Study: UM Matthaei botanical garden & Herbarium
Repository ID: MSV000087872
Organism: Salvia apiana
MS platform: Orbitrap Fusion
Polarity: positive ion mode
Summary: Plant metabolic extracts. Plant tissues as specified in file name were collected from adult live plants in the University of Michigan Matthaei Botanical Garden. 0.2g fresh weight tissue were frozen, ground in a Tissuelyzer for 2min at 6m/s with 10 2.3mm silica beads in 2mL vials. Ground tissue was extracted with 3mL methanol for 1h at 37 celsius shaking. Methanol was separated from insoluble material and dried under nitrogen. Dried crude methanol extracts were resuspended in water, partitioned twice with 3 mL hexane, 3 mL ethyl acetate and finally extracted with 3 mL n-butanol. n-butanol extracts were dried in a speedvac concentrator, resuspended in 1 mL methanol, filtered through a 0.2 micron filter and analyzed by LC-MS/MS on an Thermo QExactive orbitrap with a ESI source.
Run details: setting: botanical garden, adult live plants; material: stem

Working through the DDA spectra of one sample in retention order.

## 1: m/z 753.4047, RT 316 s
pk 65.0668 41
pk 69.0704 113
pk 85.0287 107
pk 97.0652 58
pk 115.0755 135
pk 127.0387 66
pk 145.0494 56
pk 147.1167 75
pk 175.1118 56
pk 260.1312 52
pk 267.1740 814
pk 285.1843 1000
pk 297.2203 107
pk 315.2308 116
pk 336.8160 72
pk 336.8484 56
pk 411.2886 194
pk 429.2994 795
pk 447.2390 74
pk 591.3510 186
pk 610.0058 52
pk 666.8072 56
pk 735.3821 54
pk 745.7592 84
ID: Assigned ions: 429.2994 C27H41O4+, 411.2886 C27H39O3+, 285.1843 C19H25O2+, 267.1740 C19H23O+. Composition C39H61O14+; not identified further. Class: Steroids and steroid derivatives. Estimated probability 0.99.

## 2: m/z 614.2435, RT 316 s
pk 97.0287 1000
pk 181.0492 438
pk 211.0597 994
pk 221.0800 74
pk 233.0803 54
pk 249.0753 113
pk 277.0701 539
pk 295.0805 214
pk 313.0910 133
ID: Fragments: 277.0701 C14H13O6+, 211.0597 C10H11O5+, 97.0287 C5H5O2+. Likely formula C28H36O14 ([M+NH4]+, ion C28H40NO14+). Class: Tannins. Estimated probability 0.99.
Chance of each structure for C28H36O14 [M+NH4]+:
  COc1cc(C(=O)OCC2(O)COC(OC3C(OCCc4ccccc4)OC(CO)C(O)C3O)C2O)cc(OC)c1O: 0.30
  COc1cc(C(=O)OCC2(O)COC(OCC3OC(OCCc4ccccc4)C(O)C(O)C3O)C2O)cc(OC)c1O (in silico): 0.08
  not listed: 0.62

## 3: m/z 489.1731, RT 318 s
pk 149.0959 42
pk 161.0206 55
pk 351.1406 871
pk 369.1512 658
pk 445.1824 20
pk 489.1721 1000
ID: Likely formula C23H30O10 ([M+Na]+, ion C23H30NaO10+). Estimated probability 0.99.

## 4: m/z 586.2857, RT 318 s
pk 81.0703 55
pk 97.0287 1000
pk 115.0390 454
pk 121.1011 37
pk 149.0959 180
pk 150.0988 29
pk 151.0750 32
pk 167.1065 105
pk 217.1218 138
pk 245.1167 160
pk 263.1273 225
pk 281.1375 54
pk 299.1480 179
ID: Assigned ions: 263.1273 C15H19O4+, 149.0959 C10H13O+, 115.0390 C5H7O3+, 97.0287 C5H5O2+. Likely formula C28H40O12 ([M+NH4]+, ion C28H44NO12+). Estimated probability 0.96.

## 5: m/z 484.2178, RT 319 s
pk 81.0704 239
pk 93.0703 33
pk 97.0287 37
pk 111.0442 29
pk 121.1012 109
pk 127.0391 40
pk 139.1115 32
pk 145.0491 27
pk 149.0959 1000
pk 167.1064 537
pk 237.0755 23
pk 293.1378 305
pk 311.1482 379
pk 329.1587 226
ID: Likely formula C23H30O10 ([M+NH4]+, ion C23H34NO10+). Class: Saccharolipids. Estimated probability 0.99.

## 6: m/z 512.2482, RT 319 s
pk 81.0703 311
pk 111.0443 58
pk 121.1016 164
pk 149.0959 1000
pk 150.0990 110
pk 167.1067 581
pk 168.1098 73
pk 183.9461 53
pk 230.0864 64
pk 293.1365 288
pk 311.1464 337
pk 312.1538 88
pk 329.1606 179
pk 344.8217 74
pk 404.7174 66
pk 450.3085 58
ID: Assigned ions: 329.1606 C16H25O7+, 167.1067 C10H15O2+, 149.0959 C10H13O+, 81.0703 C6H9+. Likely formula C25H34O10 ([M+NH4]+, ion C25H38NO10+). Class: Saccharolipids. Estimated probability 0.96.

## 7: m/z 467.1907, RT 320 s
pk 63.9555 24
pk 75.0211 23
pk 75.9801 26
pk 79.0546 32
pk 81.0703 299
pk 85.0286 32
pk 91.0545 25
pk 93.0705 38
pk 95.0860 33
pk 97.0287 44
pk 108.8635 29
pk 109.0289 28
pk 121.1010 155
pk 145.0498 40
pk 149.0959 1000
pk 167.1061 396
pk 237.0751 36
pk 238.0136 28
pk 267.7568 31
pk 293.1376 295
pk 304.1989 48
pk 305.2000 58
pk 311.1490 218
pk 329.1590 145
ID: Main product ions: 293.1376 C16H21O5+, 167.1061 C10H15O2+, 149.0959 C10H13O+, 81.0703 C6H9+. Composition C23H31O10+; not identified further. Estimated probability 0.96.

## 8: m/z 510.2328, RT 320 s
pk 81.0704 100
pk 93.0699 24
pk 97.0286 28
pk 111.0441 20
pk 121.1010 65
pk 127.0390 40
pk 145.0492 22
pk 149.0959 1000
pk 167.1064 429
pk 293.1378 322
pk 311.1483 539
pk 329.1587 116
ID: Peaks explained: 311.1483 C16H23O6+, 167.1064 C10H15O2+, 149.0959 C10H13O+. Likely formula C25H32O10 ([M+NH4]+, ion C25H36NO10+). Class: Saccharolipids. Estimated probability 0.99.
Chance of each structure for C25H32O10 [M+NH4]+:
  CC(C)(O)C1CC=C(C(=O)OCC2OC(Oc3ccc(C=CC(=O)O)cc3)C(O)C(O)C2O)CC1 (in silico): 0.14
  not listed: 0.86

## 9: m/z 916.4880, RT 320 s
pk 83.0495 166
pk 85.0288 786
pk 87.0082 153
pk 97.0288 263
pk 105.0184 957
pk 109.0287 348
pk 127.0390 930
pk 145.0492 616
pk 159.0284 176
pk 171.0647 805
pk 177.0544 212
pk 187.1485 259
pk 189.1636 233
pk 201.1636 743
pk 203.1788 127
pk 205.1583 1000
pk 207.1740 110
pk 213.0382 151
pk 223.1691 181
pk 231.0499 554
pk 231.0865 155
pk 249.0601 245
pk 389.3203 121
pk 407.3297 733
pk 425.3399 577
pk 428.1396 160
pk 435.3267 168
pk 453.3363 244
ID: Likely formula C45H70O18 ([M+NH4]+, ion C45H74NO18+). Estimated probability 0.97.

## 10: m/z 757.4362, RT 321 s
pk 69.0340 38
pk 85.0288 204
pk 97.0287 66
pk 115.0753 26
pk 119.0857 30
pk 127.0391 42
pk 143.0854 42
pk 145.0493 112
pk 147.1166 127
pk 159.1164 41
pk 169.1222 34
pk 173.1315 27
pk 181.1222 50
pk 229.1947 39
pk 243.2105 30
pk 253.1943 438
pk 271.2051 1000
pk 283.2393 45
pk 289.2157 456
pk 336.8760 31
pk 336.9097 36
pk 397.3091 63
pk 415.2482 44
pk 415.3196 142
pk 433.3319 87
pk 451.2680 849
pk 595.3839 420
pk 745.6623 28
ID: Peaks explained: 595.3839 C33H55O9+, 451.2680 C25H39O7+, 289.2157 C19H29O2+, 271.2051 C19H27O+, 253.1943 C19H25+, 85.0288 C4H5O2+. Likely formula C39H64O14 ([M+H]+, ion C39H65O14+). Class: Steroids and steroid derivatives. Estimated probability 0.95.

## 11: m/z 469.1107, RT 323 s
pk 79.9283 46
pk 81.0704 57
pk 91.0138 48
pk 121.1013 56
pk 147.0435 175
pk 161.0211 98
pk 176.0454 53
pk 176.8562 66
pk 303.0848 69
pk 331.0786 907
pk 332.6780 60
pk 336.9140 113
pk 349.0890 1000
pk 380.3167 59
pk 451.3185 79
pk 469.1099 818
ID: Likely formula C22H22O10 ([M+Na]+, ion C22H22NaO10+). Class: Cinnamic acids and derivatives. Estimated probability 0.97.
Chance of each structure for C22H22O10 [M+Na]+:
  O=C(C=Cc1ccc(O)cc1)OCC1OC(OC(=O)c2ccc(O)cc2)C(O)C(O)C1O: 0.13
  O=C(C=Cc1ccc(O)cc1)OCC1OC(Oc2ccccc2C(=O)O)C(O)C(O)C1O (in silico): 0.03
  not listed: 0.84

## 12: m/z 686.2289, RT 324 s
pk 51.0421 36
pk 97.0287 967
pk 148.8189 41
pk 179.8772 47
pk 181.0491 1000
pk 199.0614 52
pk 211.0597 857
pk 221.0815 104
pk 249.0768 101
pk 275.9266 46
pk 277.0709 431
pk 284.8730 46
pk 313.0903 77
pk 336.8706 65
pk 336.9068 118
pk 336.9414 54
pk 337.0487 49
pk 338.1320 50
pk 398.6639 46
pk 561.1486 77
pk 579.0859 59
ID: Likely formula C30H36O17 ([M+NH4]+, ion C30H40NO17+). Class: Tannins. Estimated probability 0.94.
